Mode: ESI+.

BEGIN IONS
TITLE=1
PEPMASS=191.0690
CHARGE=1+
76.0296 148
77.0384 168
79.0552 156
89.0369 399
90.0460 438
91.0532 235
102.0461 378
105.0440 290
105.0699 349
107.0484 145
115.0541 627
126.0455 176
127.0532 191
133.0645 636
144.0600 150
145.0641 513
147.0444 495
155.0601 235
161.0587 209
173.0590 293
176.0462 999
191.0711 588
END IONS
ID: The ion is C11H11O3+. Estimated probability 1.00. Retention time: 394 s.
Peak assignments: 76.0296 = C6H4+•; 77.0384 = C6H5+ (C5H6O3 lost); 90.0460 = C7H6+•; 91.0532 = C7H7+ (C4H4O3 lost); 102.0461 = C8H6+•; 105.0699 = C8H9+ (C3H2O3 lost); 107.0484 = C7H7O+ (C4H4O2 lost); 115.0541 = C9H7+ (C2H4O3 lost); 126.0455 = C10H6+•; 127.0532 = C10H7+ (CH2O2 + H2O lost); 133.0645 = C9H9O+ (C2H2O2 lost); 145.0641 = C10H9O+ (CH2O2 lost); 147.0444 = C9H7O2+ (C2H4O lost); 161.0587 = C10H9O2+ (CH2O lost); 173.0590 = C11H9O2+ (H2O lost); 176.0462 = C10H8O3+•; 191.0711 = C11H11O3+ precursor

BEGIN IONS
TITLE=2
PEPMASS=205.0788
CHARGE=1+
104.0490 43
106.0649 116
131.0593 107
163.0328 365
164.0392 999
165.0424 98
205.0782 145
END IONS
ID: Likely formula C11H12N2S ([M+H]+, ion C11H13N2S+). Estimated probability 0.98. Retention time: 392 s.
Peak assignments: 104.0490 = C7H6N+ (C4H7NS lost); 106.0649 = C7H8N+ (C4H5NS lost); 131.0593 = C8H7N2+ (C3H6S lost); 163.0328 = C8H7N2S+ (C3H6 lost); 164.0392 = C8H8N2S+•; 205.0782 = C11H13N2S+ precursor
Candidates for C11H12N2S [M+H]+, with the chance of each: 6-methyl-2-prop-2-enylsulfanyl-1H-benzimidazole, C=CCSc1nc2ccc(C)cc2[nH]1 0.38; 4-methyl-2-prop-2-enylsulfanyl-1H-benzimidazole, C=CCSc1nc2c(C)cccc2[nH]1 0.04; other 0.58

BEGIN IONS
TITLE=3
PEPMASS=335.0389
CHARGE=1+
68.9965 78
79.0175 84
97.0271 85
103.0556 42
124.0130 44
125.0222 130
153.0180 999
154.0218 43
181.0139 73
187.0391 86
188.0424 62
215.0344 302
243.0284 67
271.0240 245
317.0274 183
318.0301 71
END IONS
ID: Likely formula C15H10O9 ([M+H]+, ion C15H11O9+). Estimated probability 0.97. Retention time: 385 s.
Peak assignments: 68.9965 = C3HO2+; 79.0175 = C5H3O+; 125.0222 = C6H5O3+; 153.0180 = C7H5O4+ (C8H6O5 lost); 187.0391 = C11H7O3+ (C4H4O6 lost); 243.0284 = C13H7O5+ (C2H4O4 lost); 317.0274 = C15H9O8+ (H2O lost)

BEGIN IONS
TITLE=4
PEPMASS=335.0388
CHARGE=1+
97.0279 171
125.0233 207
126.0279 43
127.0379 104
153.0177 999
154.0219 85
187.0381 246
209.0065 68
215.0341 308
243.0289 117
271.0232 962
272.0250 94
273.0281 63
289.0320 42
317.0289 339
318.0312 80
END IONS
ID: Likely formula C15H10O9 ([M+H]+, ion C15H11O9+). Estimated probability 0.98. Retention time: 386 s.
Peak assignments: 97.0279 = C5H5O2+; 125.0233 = C6H5O3+; 153.0177 = C7H5O4+ (C8H6O5 lost); 187.0381 = C11H7O3+ (C4H4O6 lost); 215.0341 = C12H7O4+ (C3H4O5 lost); 243.0289 = C13H7O5+ (C2H4O4 lost); 317.0289 = C15H9O8+ (H2O lost)

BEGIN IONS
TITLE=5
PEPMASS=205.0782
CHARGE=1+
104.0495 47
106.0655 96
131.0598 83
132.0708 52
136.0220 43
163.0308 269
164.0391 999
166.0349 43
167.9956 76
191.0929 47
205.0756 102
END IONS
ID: Likely formula C11H12N2S ([M+H]+, ion C11H13N2S+). Estimated probability 0.98. Retention time: 389 s.
Peak assignments: 104.0495 = C7H6N+ (C4H7NS lost); 106.0655 = C7H8N+ (C4H5NS lost); 131.0598 = C8H7N2+ (C3H6S lost); 136.0220 = C7H6NS+ (C4H7N lost); 164.0391 = C8H8N2S+•
Candidates for C11H12N2S [M+H]+, with the chance of each: 6-methyl-2-prop-2-enylsulfanyl-1H-benzimidazole, C=CCSc1nc2ccc(C)cc2[nH]1 0.38; 4-methyl-2-prop-2-enylsulfanyl-1H-benzimidazole, C=CCSc1nc2c(C)cccc2[nH]1 0.04; other 0.58

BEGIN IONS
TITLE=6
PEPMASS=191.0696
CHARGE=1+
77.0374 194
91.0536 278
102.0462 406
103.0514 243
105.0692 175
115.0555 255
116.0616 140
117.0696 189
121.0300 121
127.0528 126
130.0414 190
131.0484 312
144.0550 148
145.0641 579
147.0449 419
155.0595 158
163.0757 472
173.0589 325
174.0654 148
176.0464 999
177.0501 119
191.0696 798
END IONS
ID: The ion is C11H11O3+. Estimated probability 1.00. Retention time: 392 s.
Peak assignments: 91.0536 = C7H7+ (C4H4O3 lost); 102.0462 = C8H6+•; 105.0692 = C8H9+ (C3H2O3 lost); 116.0616 = C9H8+•; 117.0696 = C9H9+ (C2H2O3 lost); 130.0414 = C9H6O+•; 131.0484 = C9H7O+ (C2H4O2 lost); 145.0641 = C10H9O+ (CH2O2 lost); 163.0757 = C10H11O2+ (CO lost); 173.0589 = C11H9O2+ (H2O lost); 176.0464 = C10H8O3+•; 191.0696 = C11H11O3+ precursor

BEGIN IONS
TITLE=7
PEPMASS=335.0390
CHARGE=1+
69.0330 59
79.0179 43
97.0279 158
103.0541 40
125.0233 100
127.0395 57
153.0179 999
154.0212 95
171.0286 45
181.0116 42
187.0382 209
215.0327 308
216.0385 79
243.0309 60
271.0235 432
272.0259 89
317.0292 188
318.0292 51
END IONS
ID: Likely formula C15H10O9 ([M+H]+, ion C15H11O9+). Estimated probability 0.99. Retention time: 387 s.
Peak assignments: 69.0330 = C4H5O+; 79.0179 = C5H3O+; 97.0279 = C5H5O2+; 103.0541 = C8H7+; 125.0233 = C6H5O3+; 153.0179 = C7H5O4+ (C8H6O5 lost); 171.0286 = C7H7O5+ (C8H4O4 lost); 187.0382 = C11H7O3+ (C4H4O6 lost); 215.0327 = C12H7O4+ (C3H4O5 lost); 317.0292 = C15H9O8+ (H2O lost)

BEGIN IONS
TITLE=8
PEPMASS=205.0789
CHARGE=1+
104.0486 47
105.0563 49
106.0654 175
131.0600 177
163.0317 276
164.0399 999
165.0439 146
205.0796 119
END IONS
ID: Likely formula C11H12N2S ([M+H]+, ion C11H13N2S+). Estimated probability 0.98. Retention time: 392 s.
Peak assignments: 104.0486 = C7H6N+ (C4H7NS lost); 106.0654 = C7H8N+ (C4H5NS lost); 131.0600 = C8H7N2+ (C3H6S lost); 163.0317 = C8H7N2S+ (C3H6 lost); 164.0399 = C8H8N2S+•; 205.0796 = C11H13N2S+ precursor
Candidates for C11H12N2S [M+H]+, with the chance of each: 6-methyl-2-prop-2-enylsulfanyl-1H-benzimidazole, C=CCSc1nc2ccc(C)cc2[nH]1 0.38; 4-methyl-2-prop-2-enylsulfanyl-1H-benzimidazole, C=CCSc1nc2c(C)cccc2[nH]1 0.04; other 0.58

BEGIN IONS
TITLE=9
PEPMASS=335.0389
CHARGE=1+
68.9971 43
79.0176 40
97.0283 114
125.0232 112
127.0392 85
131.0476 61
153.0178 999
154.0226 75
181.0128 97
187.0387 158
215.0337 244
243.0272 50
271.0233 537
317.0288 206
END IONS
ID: Likely formula C15H10O9 ([M+H]+, ion C15H11O9+). Estimated probability 0.99. Retention time: 387 s.
Peak assignments: 68.9971 = C3HO2+; 79.0176 = C5H3O+; 97.0283 = C5H5O2+; 125.0232 = C6H5O3+; 153.0178 = C7H5O4+ (C8H6O5 lost); 181.0128 = C8H5O5+ (C7H6O4 lost); 187.0387 = C11H7O3+ (C4H4O6 lost); 215.0337 = C12H7O4+ (C3H4O5 lost); 243.0272 = C13H7O5+ (C2H4O4 lost); 317.0288 = C15H9O8+ (H2O lost)

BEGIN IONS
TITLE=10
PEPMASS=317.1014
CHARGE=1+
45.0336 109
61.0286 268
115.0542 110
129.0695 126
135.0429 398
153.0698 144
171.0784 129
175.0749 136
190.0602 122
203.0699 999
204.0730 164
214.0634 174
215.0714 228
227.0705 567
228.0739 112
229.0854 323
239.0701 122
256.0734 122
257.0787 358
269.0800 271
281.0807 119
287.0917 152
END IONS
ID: Likely formula C17H16O6 ([M+H]+, ion C17H17O6+). Estimated probability 0.91. Retention time: 380 s.
Peak assignments: 45.0336 = C2H5O+; 61.0286 = C2H5O2+; 115.0542 = C9H7+; 129.0695 = C10H9+ (C7H8O6 lost); 135.0429 = C8H7O2+ (C9H10O4 lost); 153.0698 = C12H9+ (C5H8O6 lost); 175.0749 = C11H11O2+ (C6H6O4 lost); 203.0699 = C12H11O3+ (C5H6O3 lost); 227.0705 = C14H11O3+ (C3H6O3 lost); 229.0854 = C14H13O3+ (C3H4O3 lost); 239.0701 = C15H11O3+ (C2H6O3 lost); 256.0734 = C15H12O4+•; 269.0800 = C16H13O4+ (CH4O2 lost); 281.0807 = C17H13O4+ (2 H2O lost); 287.0917 = C16H15O5+ (CH2O lost)

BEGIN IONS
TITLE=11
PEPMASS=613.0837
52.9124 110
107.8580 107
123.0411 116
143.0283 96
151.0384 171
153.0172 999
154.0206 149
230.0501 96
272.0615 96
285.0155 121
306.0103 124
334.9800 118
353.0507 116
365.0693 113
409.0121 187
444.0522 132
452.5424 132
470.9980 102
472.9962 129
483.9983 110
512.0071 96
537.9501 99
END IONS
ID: No confident match or formula. Retention time: 396 s.

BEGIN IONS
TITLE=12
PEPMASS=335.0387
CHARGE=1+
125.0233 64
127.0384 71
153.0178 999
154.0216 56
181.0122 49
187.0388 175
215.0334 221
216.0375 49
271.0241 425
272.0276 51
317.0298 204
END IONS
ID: The ion is C15H11O9+. Estimated probability 1.00. Retention time: 388 s.
Peak assignments: 125.0233 = C6H5O3+; 153.0178 = C7H5O4+ (C8H6O5 lost); 181.0122 = C8H5O5+ (C7H6O4 lost); 187.0388 = C11H7O3+ (C4H4O6 lost); 215.0334 = C12H7O4+ (C3H4O5 lost); 317.0298 = C15H9O8+ (H2O lost)

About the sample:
Source: Nepenthes x ventrata
Acquired on: Bruker Daltonics maXis series
Extract: polar (methanol buffer)
Method: concentrated injection, positive mode
Treatment: fed Drosophila melanogaster
Material: pitcher tissue
Time: 72 h
Dataset: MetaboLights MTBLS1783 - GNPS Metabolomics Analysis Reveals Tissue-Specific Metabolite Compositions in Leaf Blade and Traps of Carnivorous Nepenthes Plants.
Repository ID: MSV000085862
